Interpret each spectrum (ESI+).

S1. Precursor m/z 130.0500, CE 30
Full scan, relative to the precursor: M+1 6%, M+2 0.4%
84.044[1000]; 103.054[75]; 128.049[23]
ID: Ion formula C5H8NO3+; adduct and structure open. (p = 1.00). Elutes at 3.5 min.
Ranked candidates for C5H7NO3 [M+H]+: Pyroglutamic acid, O=C1CCC(C(=O)O)N1, p=0.18; something else, p=0.82
Assigned peaks: 84.044 C4H6NO+ (CH2O2 lost)

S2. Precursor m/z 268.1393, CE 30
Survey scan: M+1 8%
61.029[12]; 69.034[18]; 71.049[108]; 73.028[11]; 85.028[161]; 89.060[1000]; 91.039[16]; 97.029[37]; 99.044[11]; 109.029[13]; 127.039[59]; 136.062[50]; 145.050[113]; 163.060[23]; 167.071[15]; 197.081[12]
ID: Likely formula C10H18O7 ([M+NH4]+, ion C10H22NO7+). (p = 0.99). Elutes at 3.5 min.
Ranked candidates for C10H18O7 [M+NH4]+: CC(=O)CCOC1OC(CO)C(O)C(O)C1O (in silico), p=0.05; 3,4-epoxybutyl-alpha-glucopyranoside, OCC1OC(OCCC2CO2)C(O)C(O)C1O, p=0.04; CC(=O)C(C)OC1OC(CO)C(O)C(O)C1O (in silico), p=0.03; something else, p=0.88
Assigned peaks: 145.050 C6H9O4+; 127.039 C6H7O3+; 89.060 C4H9O2+; 85.028 C4H5O2+; 71.049 C4H7O+

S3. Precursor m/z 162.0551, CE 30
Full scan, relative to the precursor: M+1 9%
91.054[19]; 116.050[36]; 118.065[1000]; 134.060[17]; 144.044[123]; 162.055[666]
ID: Putatively Indole-3-carboxylic acid (C9H7NO2, [M+H]+): O=C(O)c1c[nH]c2ccccc12. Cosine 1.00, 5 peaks. Elutes at 3.5 min.
Assigned peaks: 162.055 C9H8NO2+ (precursor); 144.044 C9H6NO+ (H2O lost); 134.060 C8H8NO+ (CO lost); 118.065 C8H8N+ (CO2 lost); 116.050 C8H6N+ (CH2O2 lost); 91.054 C7H7+ (C2HNO2 lost)

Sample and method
Organism or sample type: Arabidopsis thaliana
Instrument: Thermo Q Exactive HF hybrid Orbitrap
Material: plant tissue
Method: HILIC amide, positive mode
Dataset: Arabidopsis Nit1 knockout metabolomics
